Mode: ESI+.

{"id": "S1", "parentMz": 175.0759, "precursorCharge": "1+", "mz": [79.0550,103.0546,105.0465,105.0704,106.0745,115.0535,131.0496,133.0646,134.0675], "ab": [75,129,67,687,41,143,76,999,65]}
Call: Ion formula C11H11O2+; adduct and structure open. Retention 5.6 min.
Possible structures for C11H12O3 [M+H-H2O]+ (probability): 0.18 [4-[(1S)-1-hydroxyprop-2-enyl]phenyl] acetate, C=CC(O)c1ccc(OC(C)=O)cc1 | 0.82 none of these
Peak formulas, by exact mass: 79.0550 = C6H7+ loss of C5H4O2 | 103.0546 = C8H7+ loss of C3H4O2 | 105.0704 = C8H9+ loss of C3H2O2 | 115.0535 = C9H7+ loss of C2H4O2 | 131.0496 = C9H7O+ loss of C2H4O | 133.0646 = C9H9O+ loss of C2H2O

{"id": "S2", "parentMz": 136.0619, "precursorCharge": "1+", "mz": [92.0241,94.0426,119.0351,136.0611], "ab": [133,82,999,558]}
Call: Ion formula C5H6N5+; adduct and structure open. Class: Imidazopyrimidines. Retention 1.0 min.
Peak formulas, by exact mass: 92.0241 = C4H2N3+ loss of CH4N2 | 119.0351 = C5H3N4+ loss of NH3 | 136.0611 = C5H6N5+ precursor

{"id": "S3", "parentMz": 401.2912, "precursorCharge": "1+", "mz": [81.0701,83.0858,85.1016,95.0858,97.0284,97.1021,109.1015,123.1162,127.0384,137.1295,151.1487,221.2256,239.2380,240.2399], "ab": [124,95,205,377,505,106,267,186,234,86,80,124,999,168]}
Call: Ion formula C22H41O6+; adduct and structure open. Retention 6.9 min.
Peak formulas, by exact mass: 81.0701 = C6H9+ | 83.0858 = C6H11+ | 85.1016 = C6H13+ | 95.0858 = C7H11+ | 97.0284 = C5H5O2+ | 97.1021 = C7H13+ | 109.1015 = C8H13+ | 123.1162 = C9H15+ | 127.0384 = C6H7O3+ | 151.1487 = C11H19+ | 221.2256 = C16H29+ loss of C6H12O6 | 239.2380 = C16H31O+ loss of C6H10O5

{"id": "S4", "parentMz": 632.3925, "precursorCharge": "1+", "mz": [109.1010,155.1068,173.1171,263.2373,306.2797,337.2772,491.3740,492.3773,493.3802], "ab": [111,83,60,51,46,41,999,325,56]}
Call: Ion formula C32H59NO9P+; adduct and structure open. Retention 7.6 min.
Peak formulas, by exact mass: 109.1010 = C8H13+ | 155.1068 = C9H15O2+ | 173.1171 = C9H17O3+ | 263.2373 = C18H31O+ | 306.2797 = C20H36NO+ | 491.3740 = C30H51O5+ loss of C2H8NO4P

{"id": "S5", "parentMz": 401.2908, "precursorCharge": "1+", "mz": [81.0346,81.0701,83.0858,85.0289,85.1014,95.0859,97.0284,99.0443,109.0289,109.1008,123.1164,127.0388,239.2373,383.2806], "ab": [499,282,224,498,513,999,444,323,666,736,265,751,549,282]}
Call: Ion formula C22H41O6+; adduct and structure open. Retention 7.1 min.
Peak formulas, by exact mass: 81.0701 = C6H9+ | 83.0858 = C6H11+ | 85.0289 = C4H5O2+ | 85.1014 = C6H13+ | 95.0859 = C7H11+ | 97.0284 = C5H5O2+ | 99.0443 = C5H7O2+ | 109.0289 = C6H5O2+ | 109.1008 = C8H13+ | 123.1164 = C9H15+ | 127.0388 = C6H7O3+ | 239.2373 = C16H31O+ loss of C6H10O5 | 383.2806 = C22H39O5+ loss of H2O

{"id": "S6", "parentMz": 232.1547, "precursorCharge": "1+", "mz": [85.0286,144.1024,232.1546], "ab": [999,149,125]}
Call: Ion formula C11H22NO4+; adduct and structure open. Retention 0.7 min.
Peak formulas, by exact mass: 85.0286 = C4H5O2+ loss of C7H17NO2 | 144.1024 = C7H14NO2+ loss of C4H8O2 | 232.1546 = C11H22NO4+ precursor

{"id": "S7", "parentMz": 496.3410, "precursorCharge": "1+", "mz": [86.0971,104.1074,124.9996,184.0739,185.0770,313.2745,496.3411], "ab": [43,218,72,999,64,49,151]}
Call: LPC 16:0, C24H50NO7P, [M+H]+; lysophosphatidylcholine by its class-specific fragments. The spectrum gives chain length, not branching or attachment site. Retention 7.0 min.
Peak formulas, by exact mass: 86.0971 = C5H12N+ | 104.1074 = C5H14NO+ | 124.9996 = C2H6O4P+ | 184.0739 = C5H15NO4P+ | 313.2745 = C19H37O3+ loss of C5H14NO4P | 496.3411 = C24H51NO7P+ precursor

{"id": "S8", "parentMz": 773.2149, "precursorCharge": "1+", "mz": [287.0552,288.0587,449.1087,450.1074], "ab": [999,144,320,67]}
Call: Ion formula C33H41O21+; adduct and structure open. Retention 2.9 min.
Peak formulas, by exact mass: 287.0552 = C15H11O6+ | 449.1087 = C21H21O11+

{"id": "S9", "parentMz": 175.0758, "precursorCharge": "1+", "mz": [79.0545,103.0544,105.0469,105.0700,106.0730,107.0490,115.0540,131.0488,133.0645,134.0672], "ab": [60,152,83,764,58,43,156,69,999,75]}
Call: Ion formula C11H11O2+; adduct and structure open. Retention 4.4 min.
Peak formulas, by exact mass: 79.0545 = C6H7+ loss of C5H4O2 | 103.0544 = C8H7+ loss of C3H4O2 | 105.0700 = C8H9+ loss of C3H2O2 | 107.0490 = C7H7O+ loss of C4H4O | 115.0540 = C9H7+ loss of C2H4O2 | 131.0488 = C9H7O+ loss of C2H4O | 133.0645 = C9H9O+ loss of C2H2O

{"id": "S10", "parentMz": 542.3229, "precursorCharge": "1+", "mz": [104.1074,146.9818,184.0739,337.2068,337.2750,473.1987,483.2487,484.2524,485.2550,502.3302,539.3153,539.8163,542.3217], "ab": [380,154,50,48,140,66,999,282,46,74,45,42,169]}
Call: Likely formula C26H50NO7P ([M+Na]+, ion C26H50NNaO7P+). Class: Glycerophospholipids. Retention 6.8 min.
Peak formulas, by exact mass: 104.1074 = C5H14NO+ | 146.9818 = C2H5NaO4P+ | 337.2750 = C21H37O3+ | 483.2487 = C23H41NaO7P+ loss of C3H9N | 502.3302 = C26H49NO6P+ loss of HNaO

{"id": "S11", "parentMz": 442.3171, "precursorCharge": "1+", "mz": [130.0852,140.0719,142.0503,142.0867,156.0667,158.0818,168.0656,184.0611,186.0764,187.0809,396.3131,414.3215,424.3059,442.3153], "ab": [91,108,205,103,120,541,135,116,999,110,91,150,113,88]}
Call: Best ion formula, uncertain: C24H44NO6+. Retention 7.4 min.
Peak formulas, by exact mass: 142.0503 = C6H8NO3+ | 142.0867 = C7H12NO2+ | 158.0818 = C7H12NO3+ | 168.0656 = C8H10NO3+ | 184.0611 = C8H10NO4+ | 186.0764 = C8H12NO4+ | 414.3215 = C23H44NO5+ loss of CO | 424.3059 = C24H42NO5+ loss of H2O | 442.3153 = C24H44NO6+ precursor

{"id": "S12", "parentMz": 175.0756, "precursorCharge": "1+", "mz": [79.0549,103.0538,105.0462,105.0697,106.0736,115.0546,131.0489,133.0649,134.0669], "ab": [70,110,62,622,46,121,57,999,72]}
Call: Ion formula C11H11O2+; adduct and structure open. Retention 5.7 min.
Peak formulas, by exact mass: 79.0549 = C6H7+ loss of C5H4O2 | 103.0538 = C8H7+ loss of C3H4O2 | 105.0697 = C8H9+ loss of C3H2O2 | 115.0546 = C9H7+ loss of C2H4O2 | 131.0489 = C9H7O+ loss of C2H4O | 133.0649 = C9H9O+ loss of C2H2O

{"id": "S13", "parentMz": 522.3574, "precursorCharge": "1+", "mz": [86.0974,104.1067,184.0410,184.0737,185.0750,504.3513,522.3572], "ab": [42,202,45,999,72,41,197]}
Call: Lipid: LPC 18:1 (C26H52NO7P, [M+H]+). The chain is known only by its carbons and double bonds. Retention 7.3 min.
Peak formulas, by exact mass: 86.0974 = C5H12N+ | 104.1067 = C5H14NO+ | 184.0737 = C5H15NO4P+ | 522.3572 = C26H53NO7P+ precursor

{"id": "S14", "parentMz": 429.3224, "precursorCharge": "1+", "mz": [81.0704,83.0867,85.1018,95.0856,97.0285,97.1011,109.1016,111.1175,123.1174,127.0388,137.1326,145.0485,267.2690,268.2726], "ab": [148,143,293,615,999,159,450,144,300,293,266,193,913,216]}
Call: Ion formula C24H45O6+; adduct and structure open. Retention 7.5 min.
Peak formulas, by exact mass: 81.0704 = C6H9+ | 85.1018 = C6H13+ | 95.0856 = C7H11+ | 97.0285 = C5H5O2+ | 97.1011 = C7H13+ | 109.1016 = C8H13+ | 111.1175 = C8H15+ | 123.1174 = C9H15+ | 127.0388 = C6H7O3+ | 137.1326 = C10H17+ | 267.2690 = C18H35O+ loss of C6H10O5

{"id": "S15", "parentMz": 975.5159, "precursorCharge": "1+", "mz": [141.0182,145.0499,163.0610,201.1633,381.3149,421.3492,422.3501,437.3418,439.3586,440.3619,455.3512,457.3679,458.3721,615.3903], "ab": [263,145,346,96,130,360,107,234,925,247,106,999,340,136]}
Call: Likely formula C48H78O20 ([M+H]+, ion C48H79O20+). Retention 5.1 min.
Peak formulas, by exact mass: 141.0182 = C6H5O4+ | 145.0499 = C6H9O4+ | 163.0610 = C6H11O5+ | 201.1633 = C15H21+ | 381.3149 = C27H41O+ | 437.3418 = C30H45O2+ | 439.3586 = C30H47O2+ | 455.3512 = C30H47O3+ | 457.3679 = C30H49O3+ | 615.3903 = C36H55O8+

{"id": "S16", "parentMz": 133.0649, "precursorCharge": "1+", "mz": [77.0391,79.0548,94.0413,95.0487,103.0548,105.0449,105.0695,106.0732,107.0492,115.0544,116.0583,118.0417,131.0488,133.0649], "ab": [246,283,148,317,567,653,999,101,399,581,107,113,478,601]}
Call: Ion formula C9H9O+; adduct and structure open. Retention 5.6 min.
Possible structures for C9H8O [M+H]+ (probability): 0.17 2H-1-Benzopyran, C1=Cc2ccccc2OC1 | 0.08 4-prop-2-ynylphenol, C#CCc1ccc(O)cc1 | 0.75 none of these
Peak formulas, by exact mass: 77.0391 = C6H5+ loss of C3H4O | 79.0548 = C6H7+ loss of C3H2O | 94.0413 = C6H6O+• | 95.0487 = C6H7O+ loss of C3H2 | 103.0548 = C8H7+ loss of CH2O | 105.0695 = C8H9+ loss of CO | 107.0492 = C7H7O+ loss of C2H2 | 115.0544 = C9H7+ loss of H2O | 118.0417 = C8H6O+• | 133.0649 = C9H9O+ precursor

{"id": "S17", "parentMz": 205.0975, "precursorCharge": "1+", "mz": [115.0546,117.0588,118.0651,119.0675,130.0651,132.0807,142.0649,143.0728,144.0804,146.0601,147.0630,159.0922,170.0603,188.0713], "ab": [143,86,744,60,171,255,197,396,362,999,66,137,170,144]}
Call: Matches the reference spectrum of Tryptophan. Formula C11H12N2O2, ion [M+H]+, structure [nH]1cc(CC(N)C(=O)O)c2ccccc12. Retention 0.9 min.
Peak formulas, by exact mass: 115.0546 = C9H7+ loss of C2H6N2O2 | 118.0651 = C8H8N+ loss of C3H5NO2 | 130.0651 = C9H8N+ indolylmethyl (quinolinium) | 132.0807 = C9H10N+ loss of C2H3NO2 | 142.0649 = C10H8N+ loss of CH5NO2 | 143.0728 = C10H9N+• | 144.0804 = C10H10N+ loss of CH3NO2 | 146.0601 = C9H8NO+ loss of C2H5NO | 159.0922 = C10H11N2+ tryptophan immonium | 170.0603 = C11H8NO+ loss of H2O + NH3 | 188.0713 = C11H10NO2+ loss of NH3

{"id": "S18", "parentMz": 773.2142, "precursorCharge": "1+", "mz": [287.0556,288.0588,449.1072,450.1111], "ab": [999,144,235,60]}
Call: Ion formula C33H41O21+; adduct and structure open. Retention 2.9 min.
Peak formulas, by exact mass: 287.0556 = C15H11O6+ | 449.1072 = C21H21O11+

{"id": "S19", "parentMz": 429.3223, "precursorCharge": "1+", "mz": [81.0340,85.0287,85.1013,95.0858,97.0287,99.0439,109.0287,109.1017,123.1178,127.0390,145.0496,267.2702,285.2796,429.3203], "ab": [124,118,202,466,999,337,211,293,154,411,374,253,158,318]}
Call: Ion formula C24H45O6+; adduct and structure open. May be an in-source fragment. Retention 7.8 min.
Peak formulas, by exact mass: 81.0340 = C5H5O+ | 85.0287 = C4H5O2+ | 85.1013 = C6H13+ | 95.0858 = C7H11+ | 97.0287 = C5H5O2+ | 99.0439 = C5H7O2+ | 109.0287 = C6H5O2+ | 109.1017 = C8H13+ | 123.1178 = C9H15+ | 127.0390 = C6H7O3+ | 145.0496 = C6H9O4+ | 285.2796 = C18H37O2+ loss of C6H8O4 | 429.3203 = C24H45O6+ precursor

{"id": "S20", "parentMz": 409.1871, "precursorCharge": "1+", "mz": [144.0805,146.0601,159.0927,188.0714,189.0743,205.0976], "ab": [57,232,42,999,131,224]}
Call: Ion formula C22H25N4O4+; adduct and structure open. Retention 0.9 min.
Possible structures for C11H12N2O2 [2M+H]+ (probability): 0.30 Tryptophan, NC(Cc1c[nH]c2ccccc12)C(=O)O | 0.70 none of these
Peak formulas, by exact mass: 144.0805 = C10H10N+ | 146.0601 = C9H8NO+ | 159.0927 = C10H11N2+ | 188.0714 = C11H10NO2+ | 205.0976 = C11H13N2O2+

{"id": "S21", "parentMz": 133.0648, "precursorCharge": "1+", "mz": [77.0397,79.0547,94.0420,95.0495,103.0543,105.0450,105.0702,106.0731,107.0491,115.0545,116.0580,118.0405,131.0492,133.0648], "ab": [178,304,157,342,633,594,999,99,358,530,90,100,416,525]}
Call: Ion formula C9H9O+; adduct and structure open. Retention 5.7 min.
Possible structures for C9H8O [M+H]+ (probability): 0.17 2H-1-Benzopyran, C1=Cc2ccccc2OC1 | 0.08 4-prop-2-ynylphenol, C#CCc1ccc(O)cc1 | 0.75 none of these
Peak formulas, by exact mass: 79.0547 = C6H7+ loss of C3H2O | 94.0420 = C6H6O+• | 95.0495 = C6H7O+ loss of C3H2 | 103.0543 = C8H7+ loss of CH2O | 105.0702 = C8H9+ loss of CO | 107.0491 = C7H7O+ loss of C2H2 | 115.0545 = C9H7+ loss of H2O | 118.0405 = C8H6O+• | 133.0648 = C9H9O+ precursor

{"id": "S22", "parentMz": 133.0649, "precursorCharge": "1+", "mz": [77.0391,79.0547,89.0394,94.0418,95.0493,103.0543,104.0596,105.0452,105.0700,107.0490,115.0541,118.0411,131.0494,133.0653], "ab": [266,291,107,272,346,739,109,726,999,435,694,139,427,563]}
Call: Ion formula C9H9O+; adduct and structure open. Retention 4.3 min.
Possible structures for C9H8O [M+H]+ (probability): 0.17 2H-1-Benzopyran, C1=Cc2ccccc2OC1 | 0.08 4-prop-2-ynylphenol, C#CCc1ccc(O)cc1 | 0.75 none of these
Peak formulas, by exact mass: 77.0391 = C6H5+ loss of C3H4O | 79.0547 = C6H7+ loss of C3H2O | 89.0394 = C7H5+ loss of C2H4O | 94.0418 = C6H6O+• | 95.0493 = C6H7O+ loss of C3H2 | 103.0543 = C8H7+ loss of CH2O | 105.0700 = C8H9+ loss of CO | 107.0490 = C7H7O+ loss of C2H2 | 115.0541 = C9H7+ loss of H2O | 118.0411 = C8H6O+• | 133.0653 = C9H9O+ precursor

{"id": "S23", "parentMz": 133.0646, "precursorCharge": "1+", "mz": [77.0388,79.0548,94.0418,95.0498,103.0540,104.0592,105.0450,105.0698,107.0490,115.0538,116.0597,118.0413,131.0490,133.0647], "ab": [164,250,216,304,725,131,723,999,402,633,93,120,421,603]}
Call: Ion formula C9H9O+; adduct and structure open. Retention 4.3 min.
Possible structures for C9H8O [M+H]+ (probability): 0.17 2H-1-Benzopyran, C1=Cc2ccccc2OC1 | 0.08 4-prop-2-ynylphenol, C#CCc1ccc(O)cc1 | 0.75 none of these
Peak formulas, by exact mass: 77.0388 = C6H5+ loss of C3H4O | 79.0548 = C6H7+ loss of C3H2O | 94.0418 = C6H6O+• | 95.0498 = C6H7O+ loss of C3H2 | 103.0540 = C8H7+ loss of CH2O | 105.0698 = C8H9+ loss of CO | 107.0490 = C7H7O+ loss of C2H2 | 115.0538 = C9H7+ loss of H2O | 118.0413 = C8H6O+• | 133.0647 = C9H9O+ precursor

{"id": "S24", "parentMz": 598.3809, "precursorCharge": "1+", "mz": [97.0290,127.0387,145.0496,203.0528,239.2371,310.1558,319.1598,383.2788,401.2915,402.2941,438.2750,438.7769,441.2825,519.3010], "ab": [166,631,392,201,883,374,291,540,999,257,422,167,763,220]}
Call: Likely formula C28H52O12 ([M+NH4]+, ion C28H56NO12+). Retention 7.1 min.
Peak formulas, by exact mass: 97.0290 = C5H5O2+ | 127.0387 = C6H7O3+ | 145.0496 = C6H9O4+ | 239.2371 = C16H31O+ | 310.1558 = C20H22O3+• | 401.2915 = C22H41O6+ loss of C6H15NO6

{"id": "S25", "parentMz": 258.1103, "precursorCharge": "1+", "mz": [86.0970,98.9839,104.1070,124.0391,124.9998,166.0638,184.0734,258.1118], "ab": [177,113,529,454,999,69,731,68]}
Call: Putatively Glycero-3-phosphocholine (C8H20NO6P, [M+H]+): C[N+](C)(C)CCOP(=O)([O-])OCC(O)CO. Retention 0.3 min.
Peak formulas, by exact mass: 86.0970 = C5H12N+ loss of C3H9O6P | 98.9839 = H4O4P+ loss of C8H17NO2 | 104.1070 = C5H14NO+ choline | 124.9998 = C2H6O4P+ loss of C6H15NO2 | 166.0638 = C5H13NO3P+ loss of C3H8O3 | 184.0734 = C5H15NO4P+ phosphocholine head group | 258.1118 = C8H21NO6P+ precursor

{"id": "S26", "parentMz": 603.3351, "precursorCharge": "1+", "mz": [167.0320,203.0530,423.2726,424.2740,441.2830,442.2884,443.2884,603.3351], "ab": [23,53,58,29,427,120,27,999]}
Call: Likely formula C28H52O12 ([M+Na]+, ion C28H52NaO12+). Retention 6.9 min.
Peak formulas, by exact mass: 167.0320 = C6H8NaO4+ | 203.0530 = C6H12NaO6+ | 423.2726 = C22H40NaO6+ loss of C6H12O6 | 441.2830 = C22H42NaO7+ loss of C6H10O5 | 603.3351 = C28H52NaO12+ precursor

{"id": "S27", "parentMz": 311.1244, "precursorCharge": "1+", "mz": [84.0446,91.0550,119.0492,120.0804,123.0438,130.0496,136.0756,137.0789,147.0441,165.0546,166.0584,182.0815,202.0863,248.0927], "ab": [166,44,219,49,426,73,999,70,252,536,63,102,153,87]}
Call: [M+H]+ of Glutamyltyrosine (C14H18N2O6); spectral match. NC(CCC(=O)NC(Cc1ccc(O)cc1)C(=O)O)C(=O)O A positional isomer or stereoisomer could give the same spectrum. Retention 0.5 min.
Peak formulas, by exact mass: 84.0446 = C4H6NO+ | 91.0550 = C7H7+ benzyl/tropylium | 119.0492 = C8H7O+ loss of C6H12N2O5 | 123.0438 = C7H7O2+ loss of C7H12N2O4 | 130.0496 = C5H8NO3+ loss of C9H11NO3 | 136.0756 = C8H10NO+ tyrosine immonium | 147.0441 = C9H7O2+ loss of C5H12N2O4 | 165.0546 = C9H9O3+ loss of C5H10N2O3 | 182.0815 = C9H12NO3+ loss of C5H7NO3 | 202.0863 = C12H12NO2+ loss of C2H7NO4 | 248.0927 = C13H14NO4+ loss of CH5NO2

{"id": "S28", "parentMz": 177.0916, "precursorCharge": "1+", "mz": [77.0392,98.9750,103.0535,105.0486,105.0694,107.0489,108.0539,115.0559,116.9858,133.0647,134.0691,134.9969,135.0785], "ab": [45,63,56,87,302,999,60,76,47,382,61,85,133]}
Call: Ion formula C11H13O2+; adduct and structure open. Retention 5.9 min.
Peak formulas, by exact mass: 77.0392 = C6H5+ loss of C5H8O2 | 103.0535 = C8H7+ loss of C3H6O2 | 105.0694 = C8H9+ loss of C3H4O2 | 107.0489 = C7H7O+ loss of C4H6O | 133.0647 = C9H9O+ loss of C2H4O

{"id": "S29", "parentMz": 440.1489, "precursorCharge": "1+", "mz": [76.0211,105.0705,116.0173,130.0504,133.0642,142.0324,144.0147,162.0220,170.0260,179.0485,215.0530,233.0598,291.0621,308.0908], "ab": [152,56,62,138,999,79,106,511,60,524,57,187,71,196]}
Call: Likely formula C19H25N3O7S ([M+H]+, ion C19H26N3O7S+). Retention 3.4 min.
Possible structures for C19H25N3O7S [M+H]+ (probability): 0.18 O=C(O)CNC(=O)C(CS)NC(=O)CCC(NCC=Cc1ccc(O)cc1)C(=O)O (in silico) | 0.13 NC(CCC(=O)NC(CSC(CC=O)c1ccccc1)C(=O)NCC(=O)O)C(=O)O | 0.09 NC(CCC(=O)NC(CSCC=Cc1ccc(O)cc1)C(=O)NCC(=O)O)C(=O)O | 0.60 none of these
Peak formulas, by exact mass: 76.0211 = C2H6NS+ | 105.0705 = C8H9+ | 116.0173 = C4H6NOS+ | 130.0504 = C5H8NO3+ | 133.0642 = C9H9O+ | 142.0324 = C6H8NOS+ | 144.0147 = CH6NO7+ | 162.0220 = C5H8NO3S+ | 215.0530 = C13H11OS+ | 291.0621 = C13H11N2O6+ loss of C6H15NOS

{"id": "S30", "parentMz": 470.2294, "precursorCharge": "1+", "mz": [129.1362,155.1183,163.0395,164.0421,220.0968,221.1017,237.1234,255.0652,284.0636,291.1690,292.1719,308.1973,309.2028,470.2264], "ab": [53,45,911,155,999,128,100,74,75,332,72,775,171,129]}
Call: [M+H]+, C25H31N3O6, O=C(C=Cc1ccc(O)c(O)c1)NCCCCNCCCNC(=O)C=Cc1ccc(O)c(O)c1, Di-caffeoyl-spermidine [level 2] No standard was run, so an isomer is possible. Retention 3.5 min.
Peak formulas, by exact mass: 163.0395 = C9H7O3+ caffeoyl acylium | 220.0968 = C12H14NO3+ | 308.1973 = C16H26N3O3+ loss of C9H6O3 | 470.2264 = C25H32N3O6+ precursor

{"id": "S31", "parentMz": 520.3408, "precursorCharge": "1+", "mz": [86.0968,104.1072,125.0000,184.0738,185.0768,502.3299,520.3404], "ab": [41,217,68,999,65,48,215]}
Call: Lipid: LPC 18:2 (C26H50NO7P, [M+H]+). The chain is known only by its carbons and double bonds. Retention 6.8 min.
Peak formulas, by exact mass: 86.0968 = C5H12N+ | 104.1072 = C5H14NO+ | 125.0000 = C2H6O4P+ | 184.0738 = C5H15NO4P+ | 502.3299 = C26H49NO6P+ loss of H2O | 520.3404 = C26H51NO7P+ precursor

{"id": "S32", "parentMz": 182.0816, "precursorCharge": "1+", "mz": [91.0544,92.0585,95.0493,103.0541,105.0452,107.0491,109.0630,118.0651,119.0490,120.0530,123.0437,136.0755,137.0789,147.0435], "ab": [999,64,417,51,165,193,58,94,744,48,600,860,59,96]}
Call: Neutral formula C9H11NO3 ([M+H]+); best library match Tyrosine, SMILES c1(O)ccc(CC(N)C(=O)O)cc1. A positional isomer or stereoisomer could give the same spectrum. Retention 0.4 min.
Peak formulas, by exact mass: 91.0544 = C7H7+ benzyl/tropylium | 95.0493 = C6H7O+ loss of C3H5NO2 | 103.0541 = C8H7+ loss of CH5NO3 | 107.0491 = C7H7O+ hydroxybenzyl | 118.0651 = C8H8N+ loss of CH2O2 + H2O | 119.0490 = C8H7O+ loss of CH5NO2 | 123.0437 = C7H7O2+ loss of C2H5NO | 136.0755 = C8H10NO+ tyrosine immonium | 147.0435 = C9H7O2+ loss of H2O + NH3

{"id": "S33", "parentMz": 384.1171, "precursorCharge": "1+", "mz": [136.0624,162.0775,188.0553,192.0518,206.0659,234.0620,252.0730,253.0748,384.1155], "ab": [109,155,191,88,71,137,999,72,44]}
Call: C14H17N5O8, seen as [M+H]+. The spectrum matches S-N6-succinyladenosine, O=C(O)CC(Nc1ncnc2c1ncn2C1OC(CO)C(O)C1O)C(=O)O (MSI level 2). Retention 0.7 min.
Peak formulas, by exact mass: 136.0624 = C5H6N5+ protonated adenine | 162.0775 = C7H8N5+ | 188.0553 = C7H10NO5+ loss of C7H8N4O3 | 192.0518 = C7H6N5O2+ loss of C7H12O6 | 206.0659 = C7H12NO6+ loss of C7H6N4O2 | 252.0730 = C9H10N5O4+ loss of C5H8O4 | 384.1155 = C14H18N5O8+ precursor

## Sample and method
Source given for the study: food metagenome
Instrument: maXis
Material: Mushrooms_cooked_from_fresh_NS_as_to_fat_added_in_cooking
Extract: ethanol-water (19:1)
Method: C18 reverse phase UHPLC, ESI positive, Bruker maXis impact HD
Food category: food_source_fungi
Setting: solid material, frozen
Study: GFOP - Food - Beverage - Data set 1
Repository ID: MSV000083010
